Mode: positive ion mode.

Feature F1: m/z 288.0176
1. m/z=242.0115, int=24, ion=C9H8NO5S+ (CH2O2 lost)
2. m/z=163.0593, int=11
3. m/z=162.0553, int=100, ion=C9H8NO2+ (CH2O5S lost)
4. m/z=148.0405, int=5, ion=C8H6NO2+ (C2H4O5S lost)
5. m/z=144.0441, int=4, ion=C9H6NO+ (CH4O6S lost)
6. m/z=134.0600, int=6, ion=C8H8NO+ (C2H2O6S lost)
Best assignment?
Likely formula C10H9NO7S ([M+H]+, ion C10H10NO7S+). (p = 0.96). Retention 1.2 min.
Ranked candidates for C10H9NO7S [M+H]+: O=C(O)CC1C(=O)Nc2ccc(OS(=O)(=O)O)cc21 (in silico): 0.17 | something else: 0.83

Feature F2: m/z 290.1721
1. m/z=242.0137, int=22
2. m/z=196.0205, int=6
3. m/z=189.1210, int=13
4. m/z=163.0583, int=13
5. m/z=162.0543, int=100, ion=C9H8NO2+ (C3H16N2O3 lost)
6. m/z=161.0487, int=12
7. m/z=155.0734, int=6
8. m/z=147.1134, int=6, ion=C6H15N2O2+ (C6H9NO3 lost)
9. m/z=143.1201, int=30
10. m/z=132.1010, int=25, ion=C6H14NO2+ (C6H10N2O3 lost)
11. m/z=120.0824, int=24, ion=C8H10N+ (C4H14N2O5 lost)
12. m/z=105.0711, int=6, ion=C8H9+ (C4H15N3O5 lost)
13. m/z=97.0549, int=6
14. m/z=86.0968, int=24, ion=C5H12N+
15. m/z=84.0811, int=20, ion=C5H10N+
16. m/z=84.0470, int=6
17. m/z=74.0604, int=13, ion=C3H8NO+
18. m/z=67.0549, int=6, ion=C5H7+
Best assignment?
Likely formula C12H23N3O5 ([M+H]+, ion C12H24N3O5+). (p = 0.95). Retention 1.5 min.
Ranked candidates for C12H23N3O5 [M+H]+: Thr-Gly-Ile, CCC(C)C(NC(=O)CNC(=O)C(N)C(C)O)C(=O)O: 0.07 | Thr-Gly-Leu, CC(C)CC(NC(=O)CNC(=O)C(N)C(C)O)C(=O)O: 0.06 | something else: 0.87

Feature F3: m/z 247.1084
1. m/z=230.1065, int=7
2. m/z=188.0681, int=12
3. m/z=184.0749, int=14, ion=C12H10NO+ (CH5NO2 lost)
4. m/z=183.0919, int=7, ion=C12H11N2+ (CH2O2 + H2O lost)
5. m/z=174.0920, int=16, ion=C11H12NO+ (C2H3NO2 lost)
6. m/z=174.0207, int=9
7. m/z=170.0628, int=18
8. m/z=157.0863, int=12
9. m/z=156.0807, int=100, ion=C11H10N+ (C2H5NO3 lost)
10. m/z=146.0591, int=13, ion=C9H8NO+ (C4H7NO2 lost)
11. m/z=144.0809, int=14, ion=C10H10N+ (C3H5NO3 lost)
12. m/z=130.0647, int=18, ion=C9H8N+ (C4H7NO3 lost)
13. m/z=129.0703, int=37, ion=C10H9+ (C3H6N2O3 lost)
14. m/z=123.0799, int=10, ion=C8H11O+ (C5H4N2O2 lost)
15. m/z=109.0657, int=9, ion=C7H9O+ (C6H6N2O2 lost)
16. m/z=105.0343, int=14, ion=C7H5O+ (C6H10N2O2 lost)
17. m/z=95.0515, int=9
18. m/z=84.0829, int=10
Identity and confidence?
Likely formula C13H14N2O3 ([M+H]+, ion C13H15N2O3+). (p = 0.93). Retention 2.0 min.
Ranked candidates for C13H14N2O3 [M+H]+: O=C(O)C1Cc2c([nH]c3ccccc23)C(CO)N1: 0.38 | 3-(2-acetyl-1H-indol-3-yl)-2-aminopropanoic acid, CC(=O)c1[nH]c2ccccc2c1CC(N)C(=O)O: 0.04 | 3-(3-acetylindol-3-yl)-2-aminopropanoic acid, CC(=O)C1(CC(N)C(=O)O)C=Nc2ccccc21: 0.03 | something else: 0.55

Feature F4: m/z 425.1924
1. m/z=407.1800, int=6, ion=C20H27N2O7+ (H2O lost)
2. m/z=390.1732, int=27
3. m/z=389.1700, int=100, ion=C20H25N2O6+ (2 H2O lost)
4. m/z=371.1560, int=7
5. m/z=345.1429, int=7, ion=C18H21N2O5+ (C2H8O3 lost)
6. m/z=292.1168, int=9, ion=C15H18NO5+ (C5H11NO3 lost)
7. m/z=275.1395, int=7, ion=C15H19N2O3+ (C5H10O5 lost)
8. m/z=263.1428, int=8, ion=C19H19O+ (CH10N2O7 lost)
9. m/z=247.1105, int=8
10. m/z=232.1175, int=24, ion=C10H18NO5+ (C10H11NO3 lost)
11. m/z=224.0301, int=11
12. m/z=214.1082, int=40, ion=C10H16NO4+
13. m/z=196.0999, int=20
14. m/z=171.1140, int=7, ion=C8H15N2O2+
15. m/z=166.0874, int=6, ion=C9H12NO2+
16. m/z=156.0807, int=6, ion=C11H10N+
17. m/z=152.0676, int=10
18. m/z=134.0602, int=6, ion=C8H8NO+
Which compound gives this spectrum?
Likely formula C20H28N2O8 ([M+H]+, ion C20H29N2O8+). Likely class: Carboxylic acids and derivatives. (p = 0.94). Retention 2.0 min.
Ranked candidates for C20H28N2O8 [M+H]+: O=C(O)C(Cc1ccccc1)NC(=O)C1CCCN1CC(=O)C(O)C(O)C(O)CO (in silico): 0.18 | O=C(O)C(Cc1ccccc1)NC(=O)C1CCCN1CC1(O)OC(CO)C(O)C1O (in silico): 0.06 | something else: 0.76

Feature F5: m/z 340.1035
1. m/z=296.2007, int=6
2. m/z=199.1804, int=8
3. m/z=175.1202, int=5
4. m/z=165.0735, int=11
5. m/z=164.0714, int=100, ion=C9H10NO2+ (C6H8O6 lost)
6. m/z=159.0928, int=7
7. m/z=156.0793, int=5, ion=C11H10N+ (C4H8O8 lost)
8. m/z=146.0601, int=4, ion=C9H8NO+ (C6H10O7 lost)
9. m/z=141.0181, int=6, ion=C6H5O4+ (C9H13NO4 lost)
10. m/z=136.0749, int=6, ion=C8H10NO+
11. m/z=129.1031, int=5
12. m/z=123.0809, int=5, ion=C8H11O+
13. m/z=122.0619, int=5, ion=C7H8NO+
14. m/z=120.0798, int=13, ion=C8H10N+
15. m/z=116.0711, int=12, ion=C5H10NO2+
16. m/z=110.0728, int=12
17. m/z=86.0969, int=23, ion=C5H12N+
18. m/z=84.0808, int=6, ion=C5H10N+
Identity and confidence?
Likely formula C15H17NO8 ([M+H]+, ion C15H18NO8+). Likely class: Organooxygen compounds. (p = 0.91). Retention 2.9 min.

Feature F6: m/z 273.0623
1. m/z=273.0619, int=38, ion=C12H9N4O4+ (precursor)
2. m/z=246.0514, int=40, ion=C11H8N3O4+ (HCN lost)
3. m/z=230.0557, int=14, ion=C11H8N3O3+ (HNCO lost)
4. m/z=228.0405, int=83, ion=C11H6N3O3+ (CH3NO lost)
5. m/z=203.0642, int=14
6. m/z=202.0610, int=100, ion=C10H8N3O2+ (C2HNO2 lost)
7. m/z=181.0849, int=8
8. m/z=174.0225, int=7
9. m/z=163.0751, int=28
10. m/z=156.0123, int=8
11. m/z=148.0393, int=9, ion=C8H6NO2+ (C4H3N3O2 lost)
12. m/z=135.0800, int=34
13. m/z=121.0650, int=12
14. m/z=117.0695, int=12, ion=C9H9+ (C3N4O4 lost)
15. m/z=107.0864, int=7
16. m/z=107.0492, int=12
17. m/z=93.0701, int=12
18. m/z=91.0549, int=8
Annotation?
Likely formula C12H8N4O4 ([M+H]+, ion C12H9N4O4+). (p = 0.98). Retention 3.0 min.
Ranked candidates for C12H8N4O4 [M+H]+: 4-(2,6-dioxo-3,7-dihydropurin-8-yl)benzoic acid, O=C(O)c1ccc(-c2nc3[nH]c(=O)[nH]c(=O)c3[nH]2)cc1: 0.16 | 10-methyl-2,4-dioxobenzo[g]pteridine-7-carboxylic acid, Cn1c2nc(=O)[nH]c(=O)c-2nc2cc(C(=O)O)ccc21: 0.15 | 7-methyl-2,4-dioxo-1H-benzo[g]pteridine-8-carboxylic acid, Cc1cc2nc3c(=O)[nH]c(=O)[nH]c3nc2cc1C(=O)O: 0.07 | something else: 0.62

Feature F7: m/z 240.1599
1. m/z=165.1285, int=12, ion=C11H17O+ (C2H5NO2 lost)
2. m/z=148.0396, int=13
3. m/z=145.0648, int=8, ion=C10H9O+ (C3H13NO2 lost)
4. m/z=137.1314, int=22, ion=C10H17+ (C3H5NO3 lost)
5. m/z=124.1203, int=14
6. m/z=123.1169, int=100, ion=C9H15+ (C4H7NO3 lost)
7. m/z=123.0810, int=20, ion=C8H11O+ (C5H11NO2 lost)
8. m/z=121.1034, int=15
9. m/z=110.0704, int=10
10. m/z=109.1015, int=13, ion=C8H13+ (C5H9NO3 lost)
11. m/z=109.0647, int=34, ion=C7H9O+ (C6H13NO2 lost)
12. m/z=107.0873, int=12, ion=C8H11+ (C5H11NO3 lost)
13. m/z=105.0696, int=8, ion=C8H9+ (C5H13NO3 lost)
14. m/z=95.0866, int=44, ion=C7H11+ (C6H11NO3 lost)
15. m/z=93.0701, int=12, ion=C7H9+ (C6H13NO3 lost)
16. m/z=91.0544, int=10, ion=C7H7+ (C6H15NO3 lost)
17. m/z=81.0711, int=61, ion=C6H9+ (C7H13NO3 lost)
18. m/z=79.0541, int=13, ion=C6H7+ (C7H15NO3 lost)
What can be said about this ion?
Composition C13H22NO3+; not identified further. (p = 0.99). Retention 3.3 min.

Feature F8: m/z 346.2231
1. m/z=346.2229, int=48, ion=C17H32NO6+ (precursor)
2. m/z=242.1470, int=12
3. m/z=241.1438, int=100, ion=C13H21O4+ (C4H11NO2 lost)
4. m/z=157.1235, int=11, ion=C9H17O2+ (C8H15NO4 lost)
5. m/z=144.1028, int=16, ion=C7H14NO2+
6. m/z=139.1123, int=38, ion=C9H15O+
7. m/z=121.1013, int=5, ion=C9H13+
8. m/z=111.1170, int=8, ion=C8H15+
9. m/z=97.1010, int=11, ion=C7H13+
10. m/z=85.0291, int=99, ion=C4H5O2+
Identity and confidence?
[M+H]+ of CAR 10:1;O2, C17H31NO6 (rule-based lipid annotation). Retention 3.5 min.

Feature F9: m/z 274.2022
1. m/z=274.2014, int=25, ion=C14H28NO4+ (precursor)
2. m/z=215.1837, int=9
3. m/z=214.1804, int=100, ion=C12H24NO2+ (C2H4O2 lost)
4. m/z=162.0763, int=15, ion=C6H12NO4+ (C8H16 lost)
5. m/z=130.0672, int=5
6. m/z=121.1019, int=4, ion=C9H13+ (C5H15NO4 lost)
7. m/z=117.0729, int=6
8. m/z=116.0715, int=92, ion=C5H10NO2+ (C9H18O2 lost)
9. m/z=107.0504, int=4, ion=C7H7O+ (C7H21NO3 lost)
10. m/z=105.0714, int=4, ion=C8H9+ (C6H19NO4 lost)
11. m/z=102.0555, int=60, ion=C4H8NO2+ (C10H20O2 lost)
12. m/z=84.0449, int=20, ion=C4H6NO+ (C10H22O3 lost)
13. m/z=74.0613, int=8, ion=C3H8NO+
Identity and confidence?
Likely formula C14H27NO4 ([M+H]+, ion C14H28NO4+). Likely class: Carboxylic acids and derivatives. (p = 0.96). Retention 3.6 min.
Ranked candidates for C14H27NO4 [M+H]+: 3-[2-carboxyethyl(octyl)amino]propanoic acid, CCCCCCCCN(CCC(=O)O)CCC(=O)O: 0.36 | 3-[2-carboxyethyl(2-ethylhexyl)amino]propanoic acid, CCCCC(CC)CN(CCC(=O)O)CCC(=O)O: 0.18 | something else: 0.46

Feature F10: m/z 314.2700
1. m/z=294.2451, int=24
2. m/z=276.2334, int=11
3. m/z=269.1914, int=11
4. m/z=200.1642, int=29, ion=C11H22NO2+ (C7H14O lost)
5. m/z=182.1545, int=33, ion=C11H20NO+ (C7H16O2 lost)
6. m/z=147.1169, int=9, ion=C11H15+ (C7H21NO3 lost)
7. m/z=147.0804, int=14, ion=C10H11O+ (C8H25NO2 lost)
8. m/z=145.0997, int=10, ion=C11H13+ (C7H23NO3 lost)
9. m/z=139.0058, int=12
10. m/z=119.0855, int=10, ion=C9H11+ (C9H25NO3 lost)
11. m/z=114.1278, int=100, ion=C7H16N+
12. m/z=109.1015, int=14, ion=C8H13+
13. m/z=107.0861, int=12, ion=C8H11+
14. m/z=97.1005, int=10, ion=C7H13+
15. m/z=97.0652, int=11, ion=C6H9O+
16. m/z=91.0556, int=11, ion=C7H7+
17. m/z=85.0278, int=9, ion=C4H5O2+
18. m/z=79.0562, int=10
Identity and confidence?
Tentative composition C18H36NO3+. (p = 0.84). Retention 4.8 min.

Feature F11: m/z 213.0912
1. m/z=213.0892, int=15, ion=C14H13O2+ (precursor)
2. m/z=195.0818, int=17, ion=C14H11O+ (H2O lost)
3. m/z=194.0761, int=10
4. m/z=185.0952, int=8, ion=C13H13O+ (CO lost)
5. m/z=177.0683, int=27, ion=C14H9+ (2 H2O lost)
6. m/z=176.0618, int=30
7. m/z=167.0849, int=49, ion=C13H11+ (CH2O2 lost)
8. m/z=166.0779, int=28
9. m/z=165.0703, int=100, ion=C13H9+ (CH4O2 lost)
10. m/z=153.0671, int=11
11. m/z=152.0620, int=100
12. m/z=143.0864, int=9, ion=C11H11+ (C3H2O2 lost)
13. m/z=135.0438, int=56, ion=C8H7O2+ (C6H6 lost)
14. m/z=129.0678, int=11
15. m/z=128.0630, int=11
16. m/z=107.0493, int=71, ion=C7H7O+ (C7H6O lost)
17. m/z=103.0541, int=19, ion=C8H7+ (C6H6O2 lost)
18. m/z=91.0545, int=30, ion=C7H7+ (C7H6O2 lost)
What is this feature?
Composition C14H13O2+; not identified further. (p = 1.00). Retention 5.0 min.

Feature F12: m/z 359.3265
1. m/z=359.3238, int=5, ion=C20H43N2O3+ (precursor)
2. m/z=342.3128, int=9
3. m/z=341.3162, int=43, ion=C20H41N2O2+ (H2O lost)
4. m/z=325.2926, int=18
5. m/z=324.2895, int=100, ion=C20H38NO2+ (H2O + NH3 lost)
6. m/z=306.2789, int=9, ion=C20H36NO+ (2 H2O + NH3 lost)
7. m/z=163.0762, int=5
8. m/z=109.1014, int=5, ion=C8H13+
9. m/z=105.0723, int=5
10. m/z=95.0870, int=9, ion=C7H11+
11. m/z=72.0813, int=11, ion=C4H10N+
What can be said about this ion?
Likely formula C20H42N2O3 ([M+H]+, ion C20H43N2O3+). (p = 0.94). Retention 5.0 min.
Ranked candidates for C20H42N2O3 [M+H]+: NCCCCNC(=O)CCCCCCCCC(O)CCCCCCO (in silico): 0.09 | NCCCCNC(=O)CCCCCCCC(O)CCCCCCCO (in silico): 0.07 | something else: 0.84

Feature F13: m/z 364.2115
1. m/z=346.2019, int=15, ion=C20H28NO4+ (H2O lost)
2. m/z=304.1915, int=25, ion=C18H26NO3+ (C2H4O2 lost)
3. m/z=287.1660, int=22, ion=C18H23O3+ (C2H7NO2 lost)
4. m/z=286.1819, int=22, ion=C18H24NO2+ (C2H6O3 lost)
5. m/z=269.1531, int=11, ion=C18H21O2+ (C2H9NO3 lost)
6. m/z=208.0971, int=67, ion=C11H14NO3+ (C9H16O2 lost)
7. m/z=206.1171, int=19, ion=C12H16NO2+ (C8H14O3 lost)
8. m/z=196.0963, int=31, ion=C10H14NO3+ (C10H16O2 lost)
9. m/z=189.0904, int=23, ion=C12H13O2+ (C8H17NO3 lost)
10. m/z=178.0862, int=10, ion=C10H12NO2+ (C10H18O3 lost)
11. m/z=177.0925, int=13, ion=C11H13O2+ (C9H17NO3 lost)
12. m/z=167.0878, int=9
13. m/z=166.0870, int=100, ion=C9H12NO2+ (C11H18O3 lost)
14. m/z=154.0862, int=84, ion=C8H12NO2+
15. m/z=151.1112, int=12, ion=C10H15O+
16. m/z=151.0750, int=29, ion=C9H11O2+
17. m/z=136.0757, int=22, ion=C8H10NO+
18. m/z=123.1161, int=10, ion=C9H15+
What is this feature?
Likely formula C20H29NO5 ([M+H]+, ion C20H30NO5+). (p = 0.86). Retention 5.1 min.

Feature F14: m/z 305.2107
1. m/z=233.0806, int=5
2. m/z=180.0995, int=8
3. m/z=159.1164, int=4
4. m/z=150.0983, int=11
5. m/z=149.0965, int=100, ion=C10H13O+ (C9H16O2 lost)
6. m/z=145.1010, int=4
7. m/z=137.0583, int=5
8. m/z=124.0759, int=4
9. m/z=123.0796, int=7, ion=C8H11O+ (C11H18O2 lost)
10. m/z=121.1003, int=11, ion=C9H13+ (C10H16O3 lost)
11. m/z=105.0714, int=5, ion=C8H9+
12. m/z=93.0695, int=4, ion=C7H9+
Identity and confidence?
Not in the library, but it fragments like 5'-Carboxy-alpha-chromanol (Cc1c(C)c2c(c(C)c1O)CCC(C)(CCCC(C)C(=O)O)O2) offset by -15.9949 = -O. (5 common, 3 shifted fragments) Formula C19H28O3, [M+H]+. The link is tentative. Retention 5.2 min.

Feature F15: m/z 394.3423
1. m/z=394.3415, int=95, ion=C23H44N3O2+ (precursor)
2. m/z=377.3156, int=12, ion=C23H41N2O2+ (NH3 lost)
3. m/z=376.3317, int=8, ion=C23H42N3O+ (H2O lost)
4. m/z=355.2650, int=6
5. m/z=295.2720, int=6, ion=C18H35N2O+ (C5H9NO lost)
6. m/z=279.2511, int=6
7. m/z=278.2471, int=34, ion=C18H32NO+ (C5H12N2O lost)
8. m/z=264.2293, int=6, ion=C17H30NO+ (C6H14N2O lost)
9. m/z=171.1494, int=15, ion=C9H19N2O+
10. m/z=161.1333, int=6, ion=C12H17+
11. m/z=159.1165, int=6, ion=C12H15+
12. m/z=131.0850, int=6, ion=C10H11+
13. m/z=123.0789, int=9
14. m/z=119.0845, int=8, ion=C9H11+
15. m/z=109.1008, int=11, ion=C8H13+
16. m/z=105.0684, int=6, ion=C8H9+
17. m/z=101.0776, int=6
18. m/z=100.0760, int=100, ion=C5H10NO+
Annotation?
Likely formula C23H43N3O2 ([M+H]+, ion C23H44N3O2+). (p = 0.74). Retention 5.3 min.
Ranked candidates for C23H43N3O2 [M+H]+: CCCCCC=CCC=CCCCC(=O)NCCCCNCCCNC(C)=O (in silico): 0.14 | something else: 0.86

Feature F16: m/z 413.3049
1. m/z=413.3040, int=100, ion=C27H41O3+ (precursor)
2. m/z=396.2990, int=18
3. m/z=395.2943, int=69, ion=C27H39O2+ (H2O lost)
4. m/z=370.2425, int=15
5. m/z=301.2128, int=15, ion=C20H29O2+ (C7H12O lost)
6. m/z=253.1929, int=26, ion=C19H25+ (C8H16O3 lost)
7. m/z=252.1884, int=13
8. m/z=211.1482, int=13, ion=C16H19+
9. m/z=199.1453, int=16
10. m/z=197.1309, int=12, ion=C15H17+
11. m/z=173.1351, int=20
12. m/z=161.1325, int=12, ion=C12H17+
13. m/z=159.1177, int=24, ion=C12H15+
14. m/z=157.1013, int=21, ion=C12H13+
15. m/z=145.1017, int=28, ion=C11H13+
16. m/z=119.0841, int=13, ion=C9H11+
17. m/z=107.0858, int=25, ion=C8H11+
18. m/z=95.0860, int=19, ion=C7H11+
What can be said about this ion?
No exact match. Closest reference: trihydroxycholestanoic acid, CC(CCCC(C)C1CCC2C3C(O)CC4CC(O)CCC4(C)C3CC(O)C12C)C(=O)O ([M+H-2H2O]+ 415.3207), shifted by -2.0157 (-H2). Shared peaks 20, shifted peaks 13. Ion formula C27H41O3+. Treat the relationship as a lead only. Retention 5.3 min.

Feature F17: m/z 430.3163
1. m/z=430.3156, int=100, ion=C23H44NO6+ (precursor)
2. m/z=413.3052, int=20
3. m/z=395.2940, int=19
4. m/z=353.2336, int=10, ion=C20H33O5+ (C3H11NO lost)
5. m/z=325.2386, int=13, ion=C19H33O4+ (C4H11NO2 lost)
6. m/z=288.2227, int=7
7. m/z=287.2208, int=26, ion=C16H31O4+ (C7H13NO2 lost)
8. m/z=269.2100, int=15, ion=C16H29O3+ (C7H15NO3 lost)
9. m/z=253.1932, int=8
10. m/z=223.2057, int=12, ion=C15H27O+
11. m/z=205.1938, int=9, ion=C15H25+
12. m/z=163.1487, int=7, ion=C12H19+
13. m/z=147.1175, int=8, ion=C11H15+
14. m/z=144.1024, int=17, ion=C7H14NO2+
15. m/z=109.1014, int=10, ion=C8H13+
16. m/z=97.0656, int=8, ion=C6H9O+
17. m/z=95.0859, int=12, ion=C7H11+
18. m/z=85.0286, int=61, ion=C4H5O2+
Which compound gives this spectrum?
acylcarnitine; CAR 16:1;O2; C23H43NO6; [M+H]+. Retention 5.3 min.

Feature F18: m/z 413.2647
1. m/z=413.2648, int=100, ion=C24H38NaO4+ (precursor)
2. m/z=411.2514, int=12
3. m/z=358.2825, int=7
4. m/z=357.2793, int=21
5. m/z=275.1989, int=5
6. m/z=271.2260, int=16, ion=C16H31O3+ (C8H7NaO lost)
7. m/z=215.1812, int=6, ion=C16H23+ (C8H15NaO4 lost)
8. m/z=211.1472, int=6
9. m/z=175.1460, int=5
10. m/z=159.1177, int=9, ion=C12H15+
11. m/z=157.1015, int=6, ion=C12H13+
12. m/z=147.1170, int=9, ion=C11H15+
13. m/z=135.1167, int=8, ion=C10H15+
14. m/z=133.1011, int=6, ion=C10H13+
15. m/z=121.1015, int=6, ion=C9H13+
16. m/z=109.1015, int=6, ion=C8H13+
17. m/z=107.0848, int=7
18. m/z=95.0851, int=7, ion=C7H11+
Annotation?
Tentative composition C24H38NaO4+. Likely class: Steroids and steroid derivatives. (p = 0.74). Retention 5.6 min.
Ranked candidates for C24H38O4 [M+Na]+: CC(CCC(=O)O)C1CCC2C3CC(=O)C4CC(O)CCC4(C)C3CCC12C: 0.10 | 7alpha-hydroxy-3-oxo-5beta-cholan-24-oate, CC(CCC(=O)O)C1CCC2C3C(O)CC4CC(=O)CCC4(C)C3CCC12C: 0.08 | Apocholic acid, CC(CCC(=O)O)C1CCC2=C3CCC4CC(O)CCC4(C)C3CC(O)C21C: 0.08 | something else: 0.74

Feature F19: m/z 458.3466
1. m/z=458.3465, int=100, ion=C25H48NO6+ (precursor)
2. m/z=353.2693, int=12, ion=C21H37O4+ (C4H11NO2 lost)
3. m/z=315.2514, int=31, ion=C18H35O4+ (C7H13NO2 lost)
4. m/z=297.2392, int=15, ion=C18H33O3+ (C7H15NO3 lost)
5. m/z=279.2308, int=7, ion=C18H31O2+ (C7H17NO4 lost)
6. m/z=251.2355, int=11, ion=C17H31O+
7. m/z=166.0862, int=7, ion=C9H12NO2+
8. m/z=163.1481, int=8, ion=C12H19+
9. m/z=149.0962, int=16, ion=C10H13O+
10. m/z=147.1156, int=8, ion=C11H15+
11. m/z=144.1029, int=9, ion=C7H14NO2+
12. m/z=135.1165, int=8, ion=C10H15+
13. m/z=123.1167, int=7, ion=C9H15+
14. m/z=121.1007, int=6, ion=C9H13+
15. m/z=109.1016, int=7, ion=C8H13+
16. m/z=107.0864, int=11, ion=C8H11+
17. m/z=95.0858, int=7, ion=C7H11+
18. m/z=85.0285, int=62, ion=C4H5O2+
Identity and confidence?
Lipid: CAR 18:1;O2 (C25H47NO6, [M+H]+). Retention 5.8 min.

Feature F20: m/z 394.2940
1. m/z=394.2928, int=26, ion=C23H40NO4+ (precursor)
2. m/z=392.2754, int=19
3. m/z=333.2043, int=23
4. m/z=209.0791, int=10, ion=C11H13O4+ (C12H27N lost)
5. m/z=203.1800, int=10, ion=C15H23+ (C8H17NO4 lost)
6. m/z=183.0654, int=15, ion=C9H11O4+
7. m/z=157.0493, int=10, ion=C7H9O4+
8. m/z=147.1163, int=13, ion=C11H15+
9. m/z=147.0784, int=11
10. m/z=144.1011, int=18, ion=C7H14NO2+
11. m/z=135.1178, int=13, ion=C10H15+
12. m/z=133.1002, int=19, ion=C10H13+
13. m/z=133.0657, int=12, ion=C9H9O+
14. m/z=131.0836, int=10
15. m/z=119.0851, int=13, ion=C9H11+
16. m/z=105.0697, int=12, ion=C8H9+
17. m/z=91.0557, int=15, ion=C7H7+
18. m/z=85.0287, int=100, ion=C4H5O2+
Identity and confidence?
Composition C23H40NO4+; not identified further. Likely class: Fatty Acyls. (p = 1.00). Retention 5.9 min.

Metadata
Sample origin: Mus musculus
Acquired on: maXis
Study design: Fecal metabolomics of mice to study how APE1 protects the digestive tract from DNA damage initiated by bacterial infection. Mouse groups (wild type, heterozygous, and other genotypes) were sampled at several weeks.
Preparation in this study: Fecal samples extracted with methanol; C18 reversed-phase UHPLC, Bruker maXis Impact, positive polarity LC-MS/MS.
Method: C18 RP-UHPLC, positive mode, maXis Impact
Extract: methanol
Material: feces
Project: SEED Mouse Fecal
